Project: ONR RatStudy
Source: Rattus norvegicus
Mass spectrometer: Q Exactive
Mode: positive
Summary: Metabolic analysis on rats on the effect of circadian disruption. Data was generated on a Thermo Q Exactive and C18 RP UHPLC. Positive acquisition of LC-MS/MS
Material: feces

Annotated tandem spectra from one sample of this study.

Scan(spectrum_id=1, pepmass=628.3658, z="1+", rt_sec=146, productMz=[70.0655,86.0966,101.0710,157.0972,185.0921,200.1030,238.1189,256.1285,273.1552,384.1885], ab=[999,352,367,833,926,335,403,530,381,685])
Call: Ion C28H50N7O9+, likely [M+H]+ of C28H49N7O9; structure open. Likely class: Polypeptides.
Peak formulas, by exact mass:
- m/z 70.0655 C4H8N+
- m/z 86.0966 C5H12N+
- m/z 101.0710 C4H9N2O+
- m/z 157.0972 C7H13N2O2+
- m/z 185.0921 C8H13N2O3+
- m/z 200.1030 C8H14N3O3+
- m/z 238.1189 C11H16N3O3+
- m/z 256.1285 C11H18N3O4+
- m/z 273.1552 C11H21N4O4+
- m/z 384.1885 C16H26N5O6+

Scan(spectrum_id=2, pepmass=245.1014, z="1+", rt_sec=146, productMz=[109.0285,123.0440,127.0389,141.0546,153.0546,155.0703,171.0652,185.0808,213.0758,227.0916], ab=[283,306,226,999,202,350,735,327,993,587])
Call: Ion C11H17O6+, likely [M+H]+ of C11H16O6; structure open.
Peak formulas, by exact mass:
- m/z 109.0285 C6H5O2+
- m/z 123.0440 C7H7O2+
- m/z 127.0389 C6H7O3+
- m/z 141.0546 C7H9O3+
- m/z 153.0546 C8H9O3+ (C3H8O3 lost)
- m/z 155.0703 C8H11O3+ (C3H6O3 lost)
- m/z 171.0652 C8H11O4+ (C3H6O2 lost)
- m/z 185.0808 C9H13O4+ (C2H4O2 lost)
- m/z 213.0758 C10H13O5+ (CH4O lost)
- m/z 227.0916 C11H15O5+ (H2O lost)

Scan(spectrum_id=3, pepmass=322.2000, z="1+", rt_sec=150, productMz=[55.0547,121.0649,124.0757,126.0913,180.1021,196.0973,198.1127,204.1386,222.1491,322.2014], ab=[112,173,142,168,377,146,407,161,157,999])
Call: Best ion formula, uncertain: C18H28NO4+.
Peak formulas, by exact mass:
- m/z 55.0547 C4H7+
- m/z 121.0649 C8H9O+
- m/z 124.0757 C7H10NO+
- m/z 126.0913 C7H12NO+
- m/z 180.1021 C10H14NO2+
- m/z 196.0973 C10H14NO3+
- m/z 198.1127 C10H16NO3+
- m/z 204.1386 C13H18NO+
- m/z 222.1491 C13H20NO2+
- m/z 322.2014 precursor

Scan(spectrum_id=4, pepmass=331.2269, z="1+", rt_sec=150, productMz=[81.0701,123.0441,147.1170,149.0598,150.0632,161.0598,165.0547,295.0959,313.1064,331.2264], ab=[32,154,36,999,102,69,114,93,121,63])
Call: The ion is C21H31O3+.
Peak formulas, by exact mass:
- m/z 123.0441 C7H7O2+
- m/z 149.0598 C9H9O2+
- m/z 161.0598 C10H9O2+
- m/z 165.0547 C9H9O3+
- m/z 331.2264 precursor
Possible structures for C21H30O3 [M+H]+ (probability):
- Bezisterim, C#CC1(O)CCC2C3C(O)C=C4CC(O)CCC4(C)C3CCC21C: 0.35
- 16,17-Epoxypregnenolone, CC(=O)C12OC1CC1C3CC=C4CC(O)CCC4(C)C3CCC12C: 0.06
- Dehydroepiandrosterone acetate, CC(=O)OC1CCC2(C)C(=CCC3C4CCC(=O)C4(C)CCC32)C1: 0.05
- other: 0.54

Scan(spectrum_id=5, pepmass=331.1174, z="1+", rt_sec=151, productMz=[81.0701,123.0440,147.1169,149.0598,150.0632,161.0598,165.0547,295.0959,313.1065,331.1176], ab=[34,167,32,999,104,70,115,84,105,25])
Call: The ion is C18H19O6+.
Peak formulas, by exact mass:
- m/z 123.0440 C7H7O2+
- m/z 149.0598 C9H9O2+
- m/z 161.0598 C10H9O2+
- m/z 165.0547 C9H9O3+
- m/z 295.0959 C18H15O4+ (2 H2O lost)
- m/z 313.1065 C18H17O5+ (H2O lost)
- m/z 331.1176 precursor

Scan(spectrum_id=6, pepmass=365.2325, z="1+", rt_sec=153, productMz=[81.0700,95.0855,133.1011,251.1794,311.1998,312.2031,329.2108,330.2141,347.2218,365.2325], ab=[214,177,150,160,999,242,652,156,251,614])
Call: The ion is C21H33O5+.
Peak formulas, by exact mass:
- m/z 81.0700 C6H9+
- m/z 95.0855 C7H11+
- m/z 133.1011 C10H13+
- m/z 251.1794 C19H23+
- m/z 311.1998 C21H27O2+ (3 H2O lost)
- m/z 329.2108 C21H29O3+ (2 H2O lost)
- m/z 347.2218 C21H31O4+ (H2O lost)
- m/z 365.2325 precursor

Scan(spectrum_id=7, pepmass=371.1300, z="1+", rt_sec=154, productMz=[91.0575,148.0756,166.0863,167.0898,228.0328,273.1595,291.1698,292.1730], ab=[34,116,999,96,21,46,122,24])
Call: No annotation.

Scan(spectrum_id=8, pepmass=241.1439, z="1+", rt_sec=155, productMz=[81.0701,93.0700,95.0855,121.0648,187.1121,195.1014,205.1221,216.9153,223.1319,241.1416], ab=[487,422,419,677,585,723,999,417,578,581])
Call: Ion C13H21O4+, likely [M+H]+ of C13H20O4; structure open.
Peak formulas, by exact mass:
- m/z 81.0701 C6H9+
- m/z 93.0700 C7H9+
- m/z 95.0855 C7H11+
- m/z 121.0648 C8H9O+
- m/z 187.1121 C13H15O+ (3 H2O lost)
- m/z 195.1014 C11H15O3+ (C2H6O lost)
- m/z 205.1221 C13H17O2+ (2 H2O lost)
- m/z 223.1319 C13H19O3+ (H2O lost)
- m/z 241.1416 precursor

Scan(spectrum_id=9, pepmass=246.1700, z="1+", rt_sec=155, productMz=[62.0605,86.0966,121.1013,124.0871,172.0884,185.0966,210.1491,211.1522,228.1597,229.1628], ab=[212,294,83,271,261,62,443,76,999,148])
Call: The ion is C12H24NO4+.
Peak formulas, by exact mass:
- m/z 62.0605 C2H8NO+
- m/z 86.0966 C5H12N+
- m/z 210.1491 C12H20NO2+ (2 H2O lost)
- m/z 228.1597 C12H22NO3+ (H2O lost)

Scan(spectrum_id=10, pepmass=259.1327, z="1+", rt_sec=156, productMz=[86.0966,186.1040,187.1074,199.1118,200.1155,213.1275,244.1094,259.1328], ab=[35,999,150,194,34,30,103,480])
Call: The ion is C16H19O3+.
Peak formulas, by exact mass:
- m/z 186.1040 C13H14O+•
- m/z 199.1118 C14H15O+ (C2H4O2 lost)
- m/z 244.1094 C15H16O3+•
- m/z 259.1328 precursor

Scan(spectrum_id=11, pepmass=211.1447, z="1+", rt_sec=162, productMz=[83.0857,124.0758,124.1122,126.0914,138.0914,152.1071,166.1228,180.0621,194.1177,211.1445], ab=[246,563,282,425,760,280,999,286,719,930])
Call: The ion is C11H19N2O2+.
Peak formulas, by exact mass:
- m/z 83.0857 C6H11+
- m/z 124.0758 C7H10NO+ (C4H9NO lost)
- m/z 124.1122 C8H14N+ (C3H5NO2 lost)
- m/z 126.0914 C7H12NO+ (C4H7NO lost)
- m/z 138.0914 C8H12NO+ (C3H7NO lost)
- m/z 152.1071 C9H14NO+ (C2H5NO lost)
- m/z 166.1228 C10H16NO+ (CH3NO lost)
- m/z 194.1177 C11H16NO2+ (NH3 lost)
- m/z 211.1445 precursor

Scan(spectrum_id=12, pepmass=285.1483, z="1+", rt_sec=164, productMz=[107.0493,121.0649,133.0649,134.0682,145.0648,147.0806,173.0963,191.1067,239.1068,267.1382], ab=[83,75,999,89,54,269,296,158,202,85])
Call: The ion is C18H21O3+.
Peak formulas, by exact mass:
- m/z 107.0493 C7H7O+
- m/z 121.0649 C8H9O+
- m/z 133.0649 C9H9O+
- m/z 145.0648 C10H9O+
- m/z 147.0806 C10H11O+
- m/z 173.0963 C12H13O+
- m/z 191.1067 C12H15O2+ (C6H6O lost)
- m/z 239.1068 C16H15O2+ (C2H6O lost)
- m/z 267.1382 C18H19O2+ (H2O lost)

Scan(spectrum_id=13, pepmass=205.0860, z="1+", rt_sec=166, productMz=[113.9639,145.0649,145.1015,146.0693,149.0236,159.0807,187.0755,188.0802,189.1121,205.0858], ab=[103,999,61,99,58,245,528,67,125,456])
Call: The ion is C12H13O3+.
Peak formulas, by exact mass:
- m/z 145.0649 C10H9O+ (C2H4O2 lost)
- m/z 149.0236 C8H5O3+ (C4H8 lost)
- m/z 159.0807 C11H11O+ (CH2O2 lost)
- m/z 187.0755 C12H11O2+ (H2O lost)
- m/z 205.0858 precursor

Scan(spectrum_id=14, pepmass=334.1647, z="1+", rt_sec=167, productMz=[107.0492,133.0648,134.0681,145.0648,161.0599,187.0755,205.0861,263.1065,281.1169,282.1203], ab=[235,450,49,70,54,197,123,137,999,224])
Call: Ion C18H24NO5+, likely [M+NH4]+ of C18H20O5; structure open.
Peak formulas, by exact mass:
- m/z 107.0492 C7H7O+
- m/z 133.0648 C9H9O+
- m/z 145.0648 C10H9O+
- m/z 161.0599 C10H9O2+
- m/z 187.0755 C12H11O2+
- m/z 205.0861 C12H13O3+
- m/z 263.1065 C18H15O2+ (H9NO3 lost)
- m/z 281.1169 C18H17O3+ (2 H2O + NH3 lost)

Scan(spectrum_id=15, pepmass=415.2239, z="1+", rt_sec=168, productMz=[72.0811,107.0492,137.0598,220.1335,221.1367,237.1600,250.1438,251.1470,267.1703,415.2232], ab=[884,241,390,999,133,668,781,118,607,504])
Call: Ion C23H31N2O5+, likely [M+H]+ of C23H30N2O5; structure open. Likely class: Phenols.
Peak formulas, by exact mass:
- m/z 72.0811 C4H10N+
- m/z 107.0492 C7H7O+
- m/z 137.0598 C8H9O2+
- m/z 220.1335 C13H18NO2+
- m/z 237.1600 C13H21N2O2+
- m/z 250.1438 C14H20NO3+
- m/z 267.1703 C14H23N2O3+
- m/z 415.2232 precursor
Possible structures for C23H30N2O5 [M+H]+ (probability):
- COc1cc(CCC(=O)NCCCCNC(=O)CCc2ccc(O)cc2)ccc1O (in silico): 0.21
- other: 0.79

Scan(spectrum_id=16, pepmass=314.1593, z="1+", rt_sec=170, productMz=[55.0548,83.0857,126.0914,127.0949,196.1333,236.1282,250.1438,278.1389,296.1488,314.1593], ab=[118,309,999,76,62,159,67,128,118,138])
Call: The ion is C15H24NO6+.
Peak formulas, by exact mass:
- m/z 55.0548 C4H7+
- m/z 83.0857 C6H11+
- m/z 126.0914 C7H12NO+
- m/z 196.1333 C11H18NO2+
- m/z 236.1282 C13H18NO3+ (C2H6O3 lost)
- m/z 250.1438 C14H20NO3+ (CH2O2 + H2O lost)
- m/z 278.1389 C15H20NO4+ (2 H2O lost)
- m/z 296.1488 C15H22NO5+ (H2O lost)
- m/z 314.1593 precursor

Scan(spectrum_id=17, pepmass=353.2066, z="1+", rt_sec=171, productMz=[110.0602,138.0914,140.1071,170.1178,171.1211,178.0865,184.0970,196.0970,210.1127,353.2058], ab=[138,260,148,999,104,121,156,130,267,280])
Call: Formula C18H28N2O5 ([M+H]+), rings plus double bonds: 6. No structure assigned.
Peak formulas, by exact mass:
- m/z 110.0602 C6H8NO+
- m/z 138.0914 C8H12NO+
- m/z 140.1071 C8H14NO+
- m/z 170.1178 C9H16NO2+
- m/z 178.0865 C10H12NO2+
- m/z 184.0970 C9H14NO3+
- m/z 196.0970 C10H14NO3+
- m/z 210.1127 C11H16NO3+
- m/z 353.2058 precursor

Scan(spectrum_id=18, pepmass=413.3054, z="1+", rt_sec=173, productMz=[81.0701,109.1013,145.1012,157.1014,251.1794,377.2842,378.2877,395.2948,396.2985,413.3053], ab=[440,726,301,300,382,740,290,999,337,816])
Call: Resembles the [M+H-2H2O]+ spectrum of 5beta-Bufol (CC(CCCC(C)(O)CO)C1CCC2C3C(O)CC4CC(O)CCC4(C)C3CC(O)C12C, m/z 417.3363); the precursor differs by -H4. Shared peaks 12, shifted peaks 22. That gives C27H41O3+. The scaffold is a hypothesis.
Peak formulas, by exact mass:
- m/z 109.1013 C8H13+
- m/z 145.1012 C11H13+
- m/z 157.1014 C12H13+
- m/z 251.1794 C19H23+
- m/z 377.2842 C27H37O+ (2 H2O lost)
- m/z 395.2948 C27H39O2+ (H2O lost)
- m/z 413.3053 precursor

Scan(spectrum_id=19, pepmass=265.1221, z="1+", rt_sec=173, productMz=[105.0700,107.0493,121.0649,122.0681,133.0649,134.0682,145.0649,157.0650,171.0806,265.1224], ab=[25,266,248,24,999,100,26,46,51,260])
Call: The ion is C18H17O2+.
Peak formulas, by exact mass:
- m/z 107.0493 C7H7O+
- m/z 121.0649 C8H9O+
- m/z 133.0649 C9H9O+
- m/z 157.0650 C11H9O+
- m/z 171.0806 C12H11O+ (C6H6O lost)
- m/z 265.1224 precursor

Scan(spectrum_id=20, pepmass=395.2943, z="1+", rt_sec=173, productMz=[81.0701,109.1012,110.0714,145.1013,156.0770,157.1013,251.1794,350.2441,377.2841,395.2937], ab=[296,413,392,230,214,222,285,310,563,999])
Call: The ion is C27H39O2+. Likely class: Steroids and steroid derivatives. May be an in-source fragment of 18.
Peak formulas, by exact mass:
- m/z 81.0701 C6H9+
- m/z 109.1012 C8H13+
- m/z 145.1013 C11H13+
- m/z 157.1013 C12H13+
- m/z 251.1794 C19H23+
- m/z 377.2841 C27H37O+ (H2O lost)
- m/z 395.2937 precursor

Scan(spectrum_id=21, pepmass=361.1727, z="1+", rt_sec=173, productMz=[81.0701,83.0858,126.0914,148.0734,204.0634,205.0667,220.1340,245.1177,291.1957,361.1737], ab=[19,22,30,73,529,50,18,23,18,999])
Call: Unassigned.

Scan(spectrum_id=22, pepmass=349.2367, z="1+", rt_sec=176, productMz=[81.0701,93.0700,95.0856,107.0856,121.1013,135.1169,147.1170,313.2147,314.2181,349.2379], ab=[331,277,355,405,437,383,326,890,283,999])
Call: Level 3: related to the [M+H-H2O]+ ion of cholic acid, CC(CCC(=O)O)C1CCC2C3C(O)CC4CC(O)CCC4(C)C3CC(O)C12C, with -C3H6 (-42.0470 Da). (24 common, 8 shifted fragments) Ion formula C21H33O4+. The scaffold is a hypothesis.
Peak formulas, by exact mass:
- m/z 81.0701 C6H9+
- m/z 93.0700 C7H9+
- m/z 95.0856 C7H11+
- m/z 107.0856 C8H11+
- m/z 135.1169 C10H15+
- m/z 147.1170 C11H15+
- m/z 313.2147 C21H29O2+ (2 H2O lost)
- m/z 349.2379 precursor

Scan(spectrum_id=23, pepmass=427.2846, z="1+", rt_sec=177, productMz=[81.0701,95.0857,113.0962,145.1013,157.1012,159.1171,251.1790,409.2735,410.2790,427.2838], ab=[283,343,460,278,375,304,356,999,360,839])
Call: The ion is C27H39O4+.
Peak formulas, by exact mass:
- m/z 81.0701 C6H9+
- m/z 95.0857 C7H11+
- m/z 113.0962 C7H13O+
- m/z 145.1013 C11H13+
- m/z 157.1012 C12H13+
- m/z 159.1171 C12H15+
- m/z 251.1790 C19H23+
- m/z 409.2735 C27H37O3+ (H2O lost)
- m/z 427.2838 precursor

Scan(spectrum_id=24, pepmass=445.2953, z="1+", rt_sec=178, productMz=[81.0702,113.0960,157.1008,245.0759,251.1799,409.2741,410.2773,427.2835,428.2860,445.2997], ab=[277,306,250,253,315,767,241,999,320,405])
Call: The ion is C27H41O5+.
Peak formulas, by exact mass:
- m/z 81.0702 C6H9+
- m/z 113.0960 C7H13O+
- m/z 157.1008 C12H13+
- m/z 251.1799 C19H23+
- m/z 409.2741 C27H37O3+ (2 H2O lost)
- m/z 427.2835 C27H39O4+ (H2O lost)
- m/z 445.2997 precursor

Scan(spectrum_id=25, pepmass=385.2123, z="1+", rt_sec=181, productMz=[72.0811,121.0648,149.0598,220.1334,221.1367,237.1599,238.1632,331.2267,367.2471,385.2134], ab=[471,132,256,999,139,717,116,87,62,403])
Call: The ion is C22H29N2O4+.
Peak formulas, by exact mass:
- m/z 72.0811 C4H10N+
- m/z 121.0648 C8H9O+
- m/z 149.0598 C9H9O2+
- m/z 220.1334 C13H18NO2+
- m/z 237.1599 C13H21N2O2+
- m/z 385.2134 precursor

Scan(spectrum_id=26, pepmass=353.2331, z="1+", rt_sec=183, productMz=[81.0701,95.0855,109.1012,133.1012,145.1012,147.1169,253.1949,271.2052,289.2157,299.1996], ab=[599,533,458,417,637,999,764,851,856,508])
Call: Ion C20H33O5+, likely [M+H]+ of C20H32O5; structure open.
Peak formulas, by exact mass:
- m/z 81.0701 C6H9+
- m/z 95.0855 C7H11+
- m/z 109.1012 C8H13+
- m/z 133.1012 C10H13+
- m/z 145.1012 C11H13+
- m/z 147.1169 C11H15+
- m/z 253.1949 C19H25+
- m/z 271.2052 C19H27O+ (CH6O4 lost)
- m/z 289.2157 C19H29O2+ (CH2O2 + H2O lost)
- m/z 299.1996 C20H27O2+ (3 H2O lost)

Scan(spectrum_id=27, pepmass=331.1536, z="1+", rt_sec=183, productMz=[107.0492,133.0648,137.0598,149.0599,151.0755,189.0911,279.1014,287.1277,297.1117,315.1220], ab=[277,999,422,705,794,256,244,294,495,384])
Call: The ion is C19H23O5+.
Peak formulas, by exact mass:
- m/z 107.0492 C7H7O+
- m/z 133.0648 C9H9O+
- m/z 137.0598 C8H9O2+
- m/z 149.0599 C9H9O2+
- m/z 151.0755 C9H11O2+
- m/z 189.0911 C12H13O2+
- m/z 279.1014 C18H15O3+ (CH8O2 lost)
- m/z 287.1277 C17H19O4+ (C2H4O lost)
- m/z 297.1117 C18H17O4+ (CH6O lost)
- m/z 315.1220 C18H19O5+ (CH4 lost)

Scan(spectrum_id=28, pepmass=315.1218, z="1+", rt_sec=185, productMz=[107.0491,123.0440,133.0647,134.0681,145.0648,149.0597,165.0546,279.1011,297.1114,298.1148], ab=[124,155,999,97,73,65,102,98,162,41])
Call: The ion is C18H19O5+. Likely class: Furanoid lignans.
Peak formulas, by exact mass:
- m/z 107.0491 C7H7O+
- m/z 123.0440 C7H7O2+
- m/z 133.0647 C9H9O+
- m/z 145.0648 C10H9O+
- m/z 149.0597 C9H9O2+
- m/z 165.0546 C9H9O3+
- m/z 279.1011 C18H15O3+ (2 H2O lost)
- m/z 297.1114 C18H17O4+ (H2O lost)

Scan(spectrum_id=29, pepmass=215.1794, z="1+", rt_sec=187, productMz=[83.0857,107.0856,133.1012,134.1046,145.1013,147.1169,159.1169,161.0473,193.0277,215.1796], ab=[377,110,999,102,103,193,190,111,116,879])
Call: The ion is C16H23+.
Peak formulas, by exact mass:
- m/z 83.0857 C6H11+
- m/z 107.0856 C8H11+
- m/z 133.1012 C10H13+ (C6H10 lost)
- m/z 145.1013 C11H13+ (C5H10 lost)
- m/z 147.1169 C11H15+ (C5H8 lost)
- m/z 159.1169 C12H15+ (C4H8 lost)
- m/z 215.1796 precursor

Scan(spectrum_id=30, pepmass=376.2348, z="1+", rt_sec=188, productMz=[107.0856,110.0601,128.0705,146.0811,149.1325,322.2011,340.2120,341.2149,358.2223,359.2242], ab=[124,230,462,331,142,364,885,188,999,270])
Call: Ion C18H34NO7+, likely [M+H]+ of C18H33NO7; structure open.
Peak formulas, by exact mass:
- m/z 107.0856 C8H11+
- m/z 110.0601 C6H8NO+
- m/z 128.0705 C6H10NO2+
- m/z 146.0811 C6H12NO3+
- m/z 149.1325 C11H17+
- m/z 322.2011 C18H28NO4+ (3 H2O lost)
- m/z 340.2120 C18H30NO5+ (2 H2O lost)
- m/z 358.2223 C18H32NO6+ (H2O lost)
